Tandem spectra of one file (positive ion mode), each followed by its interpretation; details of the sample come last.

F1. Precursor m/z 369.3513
m/z:69.0701, ab:16, annotation:C5H9+; m/z:81.0699, ab:33, annotation:C6H9+
m/z:83.0855, ab:20, annotation:C6H11+; m/z:95.0854, ab:45, annotation:C7H11+
m/z:109.1011, ab:46, annotation:C8H13+; m/z:121.1011, ab:21, annotation:C9H13+
m/z:123.1168, ab:19, annotation:C9H15+; m/z:133.1012, ab:17, annotation:C10H13+
m/z:135.1168, ab:46, annotation:C10H15+; m/z:147.1168, ab:64, annotation:C11H15+
m/z:149.1324, ab:21, annotation:C11H17+; m/z:161.1323, ab:54, annotation:C12H17+
m/z:175.1482, ab:22, annotation:C13H19+; m/z:369.3513, ab:100, annotation:precursor
Interpretation: The ion is C27H45+. Likely class: Steroids and steroid derivatives. (p = 1.00). Retention 0.0 min.

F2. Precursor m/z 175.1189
m/z:60.0560, ab:73; m/z:70.0653, ab:100, annotation:C4H8N+
m/z:71.0685, ab:5; m/z:72.0809, ab:7, annotation:C4H10N+
m/z:112.0869, ab:8, annotation:C5H10N3+ (CH5NO2 lost); m/z:114.8930, ab:8
m/z:116.0705, ab:66, annotation:C5H10NO2+ (piece *CCCC(N)C(=O)O); m/z:130.0974, ab:28, annotation:C5H12N3O+ (CH3NO lost)
m/z:132.0210, ab:8; m/z:134.0188, ab:9
m/z:136.0481, ab:6; m/z:157.1081, ab:5, annotation:C6H13N4O+ (H2O lost)
m/z:158.0922, ab:24, annotation:C6H12N3O2+ (NH3 lost); m/z:175.1188, ab:95, annotation:precursor
Interpretation: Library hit: Arginine; C6H14N4O2; [M+H]+; N=C(N)NCCCC(N)C(=O)O. Compound class: Organic acids and derivatives / Carboxylic acids and derivatives. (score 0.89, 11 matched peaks). Retention 0.2 min.

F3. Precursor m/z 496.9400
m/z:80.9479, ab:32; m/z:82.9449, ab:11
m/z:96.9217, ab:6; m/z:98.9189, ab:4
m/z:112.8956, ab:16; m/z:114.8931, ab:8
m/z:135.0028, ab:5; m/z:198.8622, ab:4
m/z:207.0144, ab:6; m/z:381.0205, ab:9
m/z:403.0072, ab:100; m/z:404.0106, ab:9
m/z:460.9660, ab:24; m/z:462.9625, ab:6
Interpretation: Not annotated. Retention 0.3 min.

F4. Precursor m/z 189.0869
m/z:56.0499, ab:16, annotation:C3H6N+; m/z:56.9651, ab:4
m/z:58.0655, ab:9, annotation:C3H8N+; m/z:70.0653, ab:4, annotation:C4H8N+
m/z:84.0807, ab:3; m/z:84.9596, ab:5
m/z:86.0963, ab:6, annotation:C5H12N+; m/z:102.0548, ab:100, annotation:C4H8NO2+ (C3H5NO2 lost)
m/z:103.0581, ab:5; m/z:110.0599, ab:5, annotation:C6H8NO+ (CH5NO3 lost)
m/z:143.0814, ab:5, annotation:C6H11N2O2+ (CH2O2 lost); m/z:144.1019, ab:4
m/z:179.0225, ab:5; m/z:189.0870, ab:17, annotation:precursor
Interpretation: The ion is C7H13N2O4+. Likely class: Carboxylic acids and derivatives. May be an in-source fragment. (p = 1.00). Retention 0.4 min.

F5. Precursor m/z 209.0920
m/z:74.0238, ab:16, annotation:C2H4NO2+; m/z:94.0650, ab:100, annotation:C6H8N+ (piece *c1ccccc1N)
m/z:95.0683, ab:8; m/z:99.0075, ab:12, annotation:C4H3O3+
m/z:118.0650, ab:13, annotation:C8H8N+ (C2H5NO3 lost); m/z:120.0443, ab:22, annotation:C7H6NO+ (piece *C(=O)c1ccccc1N)
m/z:136.0757, ab:44, annotation:C8H10NO+ (piece *CC(=O)c1ccccc1N); m/z:146.0600, ab:64, annotation:C9H8NO+ (CH5NO2 lost)
m/z:147.0636, ab:8; m/z:150.0548, ab:31, annotation:C8H8NO2+ (C2H5NO lost)
m/z:163.0863, ab:9, annotation:C9H11N2O+ (CH2O2 lost); m/z:164.0702, ab:9, annotation:C9H10NO2+ (CH3NO lost)
m/z:174.0548, ab:40, annotation:C10H8NO2+ (H2O + NH3 lost); m/z:192.0654, ab:58, annotation:C10H10NO3+ (NH3 lost)
Interpretation: Level 2: Kynurenine | C10H12N2O3 | [M+H]+ | Nc1ccccc1C(=O)CC(N)C(=O)O. Belongs to Organooxygen compounds. Retention 0.4 min.

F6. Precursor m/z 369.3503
m/z:81.0699, ab:43, annotation:C6H9+; m/z:83.0854, ab:27, annotation:C6H11+
m/z:95.0854, ab:51, annotation:C7H11+; m/z:107.0855, ab:21, annotation:C8H11+
m/z:109.1012, ab:55, annotation:C8H13+; m/z:121.1012, ab:27, annotation:C9H13+
m/z:123.1168, ab:27, annotation:C9H15+; m/z:133.1014, ab:25, annotation:C10H13+
m/z:135.1168, ab:55, annotation:C10H15+; m/z:147.1168, ab:92, annotation:C11H15+
m/z:149.1326, ab:26, annotation:C11H17+; m/z:161.1323, ab:70, annotation:C12H17+
m/z:175.1480, ab:33, annotation:C13H19+; m/z:369.3511, ab:100, annotation:precursor
Interpretation: The ion is C27H45+. Likely class: Steroids and steroid derivatives. (p = 1.00). Retention 0.4 min.

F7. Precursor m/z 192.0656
m/z:94.0650, ab:36, annotation:C6H8N+ (C4H2O3 lost); m/z:99.0075, ab:17, annotation:C4H3O3+ (C6H7N lost)
m/z:104.0494, ab:12, annotation:C7H6N+ (C3H4O3 lost); m/z:132.0444, ab:12, annotation:C8H6NO+ (C2H4O2 lost)
m/z:135.0442, ab:7, annotation:C8H7O2+ (C2H3NO lost); m/z:146.0282, ab:6
m/z:146.0600, ab:100, annotation:C9H8NO+ (CH2O2 lost); m/z:147.0636, ab:10
m/z:150.0549, ab:25, annotation:C8H8NO2+ (C2H2O lost); m/z:164.0726, ab:4
m/z:174.0549, ab:41, annotation:C10H8NO2+ (H2O lost); m/z:174.1511, ab:4
m/z:175.0584, ab:6; m/z:192.0680, ab:11
Interpretation: The ion is C10H10NO3+. (p = 1.00). Retention 0.5 min.

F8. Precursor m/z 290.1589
m/z:60.0811, ab:26, annotation:C3H10N+; m/z:85.0284, ab:98, annotation:C4H5O2+
m/z:101.0596, ab:23, annotation:C5H9O2+; m/z:103.0389, ab:7, annotation:C4H7O3+
m/z:111.0440, ab:6, annotation:C6H7O2+; m/z:129.0546, ab:41, annotation:C6H9O3+
m/z:144.1018, ab:5, annotation:C7H14NO2+; m/z:147.0671, ab:5
m/z:160.0754, ab:10, annotation:C10H10NO+; m/z:213.0788, ab:9
m/z:231.0860, ab:44, annotation:C10H15O6+ (C3H9N lost); m/z:232.0890, ab:6
m/z:245.0912, ab:13; m/z:290.1587, ab:100, annotation:precursor
Interpretation: [M+H]+ of CAR 6:1;O2, C13H23NO6 (rule-based lipid annotation). Retention 0.5 min.

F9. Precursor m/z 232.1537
m/z:56.0498, ab:4; m/z:60.0811, ab:11, annotation:C3H10N+
m/z:74.0602, ab:5; m/z:85.0284, ab:100, annotation:C4H5O2+
m/z:86.0317, ab:4; m/z:102.0549, ab:10
m/z:142.0862, ab:4; m/z:173.0807, ab:17, annotation:C8H13O4+ (C3H9N lost)
m/z:186.1125, ab:8; m/z:232.1539, ab:35, annotation:precursor
Interpretation: Lipid CAR 4:0 (C11H21NO4, [M+H]+), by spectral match. Branching and the place of the chain on the backbone are not determined. Compound class: acylcarnitine. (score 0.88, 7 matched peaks). Retention 0.5 min.

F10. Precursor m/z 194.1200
m/z:58.0659, ab:8, annotation:C3H8N+; m/z:89.0596, ab:75
m/z:94.0658, ab:8, annotation:C6H8N+; m/z:109.9597, ab:9
m/z:121.0284, ab:100, annotation:C7H5O2+ (C4H11N lost); m/z:133.0861, ab:15
m/z:135.0441, ab:34, annotation:C8H7O2+ (C3H9N lost); m/z:142.9803, ab:6
m/z:154.9417, ab:13; m/z:170.9752, ab:11
m/z:172.9526, ab:53; m/z:174.0146, ab:6
m/z:190.9642, ab:22; m/z:194.1174, ab:89, annotation:precursor
Interpretation: The ion is C11H16NO2+. (p = 0.90). Retention 0.5 min.

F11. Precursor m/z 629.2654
m/z:110.0712, ab:100, annotation:C5H8N3+; m/z:130.0665, ab:9
m/z:132.0674, ab:7; m/z:159.0936, ab:32
m/z:160.0617, ab:11, annotation:C7H6N5+; m/z:170.0616, ab:10
m/z:216.8567, ab:7; m/z:296.1552, ab:39
m/z:306.1234, ab:12; m/z:323.1683, ab:8
m/z:324.1463, ab:43, annotation:C17H18N5O2+; m/z:337.0676, ab:45
m/z:495.5053, ab:7; m/z:511.9882, ab:8
Interpretation: C28H37N8O9+; most likely C28H36N8O9 as [M+H]+. No structure assigned. Likely class: Polypeptides. (p = 0.92). Retention 0.6 min.
Structure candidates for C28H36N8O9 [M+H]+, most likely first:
  0.18 CC(NC(=O)C(CO)NC(=O)C(CCC(=O)O)NC(=O)C(Cc1c[nH]c2ccccc12)NC(=O)C(N)Cc1cnc[nH]1)C(=O)O (in silico)
  0.82 none of these

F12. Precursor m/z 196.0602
m/z:121.0284, ab:100, annotation:C7H5O2+ (C2H5NO2 lost); m/z:122.0317, ab:9
m/z:154.9417, ab:5; m/z:172.9527, ab:17
m/z:174.9849, ab:15; m/z:190.9648, ab:7
Interpretation: The ion is C9H10NO4+. (p = 1.00). Retention 0.6 min.

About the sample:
Sample origin: Homo sapiens
MS platform: Q Exactive
Preparation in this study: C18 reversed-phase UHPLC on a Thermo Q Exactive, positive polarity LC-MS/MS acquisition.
Material: blood plasma
Method: C18 RP-UHPLC, positive mode, Q Exactive
Project: ONR HumanStudy
Accession: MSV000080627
